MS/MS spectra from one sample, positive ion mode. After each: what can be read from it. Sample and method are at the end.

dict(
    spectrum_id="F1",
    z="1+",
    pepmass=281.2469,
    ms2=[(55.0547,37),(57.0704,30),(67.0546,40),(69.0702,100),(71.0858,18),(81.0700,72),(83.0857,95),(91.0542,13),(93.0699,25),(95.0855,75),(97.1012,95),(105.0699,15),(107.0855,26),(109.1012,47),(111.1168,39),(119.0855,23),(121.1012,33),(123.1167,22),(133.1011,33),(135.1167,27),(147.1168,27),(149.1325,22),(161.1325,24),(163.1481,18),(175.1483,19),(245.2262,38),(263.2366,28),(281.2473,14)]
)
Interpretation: The ion is C18H33O2+. tR 314 s.
Peaks: m/z 281.2473 C18H33O2+ (precursor); m/z 263.2366 C18H31O+; m/z 245.2262 C18H29+; m/z 163.1481 C12H19+; m/z 149.1325 C11H17+; m/z 147.1168 C11H15+; m/z 135.1167 C10H15+; m/z 133.1011 C10H13+; m/z 123.1167 C9H15+; m/z 119.0855 C9H11+; m/z 111.1168 C8H15+; m/z 109.1012 C8H13+; m/z 107.0855 C8H11+; m/z 105.0699 C8H9+; m/z 97.1012 C7H13+; m/z 95.0855 C7H11+; m/z 93.0699 C7H9+; m/z 91.0542 C7H7+; m/z 83.0857 C6H11+; m/z 81.0700 C6H9+; m/z 71.0858 C5H11+; m/z 69.0702 C5H9+; m/z 67.0546 C5H7+; m/z 57.0704 C4H9+; m/z 55.0547 C4H7+

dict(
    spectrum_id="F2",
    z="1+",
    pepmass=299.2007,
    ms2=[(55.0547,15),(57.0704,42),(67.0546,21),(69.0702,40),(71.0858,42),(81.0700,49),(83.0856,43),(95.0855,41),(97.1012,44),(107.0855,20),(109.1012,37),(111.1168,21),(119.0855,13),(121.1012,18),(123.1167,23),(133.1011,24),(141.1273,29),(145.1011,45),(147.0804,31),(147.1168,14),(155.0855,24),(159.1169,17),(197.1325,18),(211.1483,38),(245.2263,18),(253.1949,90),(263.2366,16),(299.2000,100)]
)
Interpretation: The ion is C20H27O2+. tR 317 s.
Chance of each structure: CC(C)c1ccc2c(c1)C(O)CC1C(C)(C(=O)O)CCCC21C as [M+H-H2O]+, p=7%; CC(C)(O)c1ccc2c(c1)CCC1C(C)(C(=O)O)CCCC21C as [M+H-H2O]+, p=4%; CC(C)c1ccc2c(c1)CC1OC(=O)C3(C)CCCC2(C)C13 as [M+H]+, p=4%; other, p=85%
Peaks: m/z 299.2000 C20H27O2+ (precursor); m/z 253.1949 C19H25+; m/z 211.1483 C16H19+; m/z 197.1325 C15H17+; m/z 159.1169 C12H15+; m/z 155.0855 C12H11+; m/z 147.1168 C11H15+; m/z 147.0804 C10H11O+; m/z 145.1011 C11H13+; m/z 141.1273 C9H17O+; m/z 133.1011 C10H13+; m/z 123.1167 C9H15+; m/z 119.0855 C9H11+; m/z 111.1168 C8H15+; m/z 109.1012 C8H13+; m/z 107.0855 C8H11+; m/z 97.1012 C7H13+; m/z 95.0855 C7H11+; m/z 83.0856 C6H11+; m/z 81.0700 C6H9+; m/z 71.0858 C5H11+; m/z 69.0702 C5H9+; m/z 67.0546 C5H7+; m/z 57.0704 C4H9+; m/z 55.0547 C4H7+

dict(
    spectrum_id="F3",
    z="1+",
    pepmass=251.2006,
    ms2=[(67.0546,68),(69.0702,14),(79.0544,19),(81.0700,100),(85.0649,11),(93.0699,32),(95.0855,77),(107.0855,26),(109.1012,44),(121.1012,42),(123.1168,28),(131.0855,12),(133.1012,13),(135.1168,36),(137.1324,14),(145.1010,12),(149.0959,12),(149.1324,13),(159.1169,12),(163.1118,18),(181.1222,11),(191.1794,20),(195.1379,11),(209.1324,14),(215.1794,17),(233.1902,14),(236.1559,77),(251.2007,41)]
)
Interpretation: The ion is C16H27O2+. Likely class: Fatty Acyls. tR 320 s.
Peaks: m/z 251.2007 C16H27O2+ (precursor); m/z 233.1902 C16H25O+; m/z 215.1794 C16H23+; m/z 195.1379 C12H19O2+; m/z 191.1794 C14H23+; m/z 181.1222 C11H17O2+; m/z 163.1118 C11H15O+; m/z 149.1324 C11H17+; m/z 149.0959 C10H13O+; m/z 137.1324 C10H17+; m/z 135.1168 C10H15+; m/z 133.1012 C10H13+; m/z 131.0855 C10H11+; m/z 123.1168 C9H15+; m/z 109.1012 C8H13+; m/z 107.0855 C8H11+; m/z 95.0855 C7H11+; m/z 93.0699 C7H9+; m/z 85.0649 C5H9O+; m/z 81.0700 C6H9+; m/z 79.0544 C6H7+; m/z 69.0702 C5H9+; m/z 67.0546 C5H7+

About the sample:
Source: Homo sapiens
Instrument: Q Exactive
Study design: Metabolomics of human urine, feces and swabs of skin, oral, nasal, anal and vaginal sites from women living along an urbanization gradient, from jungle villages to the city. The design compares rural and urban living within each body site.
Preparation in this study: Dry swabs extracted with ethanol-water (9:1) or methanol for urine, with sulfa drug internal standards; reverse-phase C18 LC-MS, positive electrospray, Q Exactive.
Sample: extract: ethanol-water (9:1); clinical group: healthy; method: C18 positive ESI, Q Exactive; material: feces
Project: Amerindians UrbanizationGradient
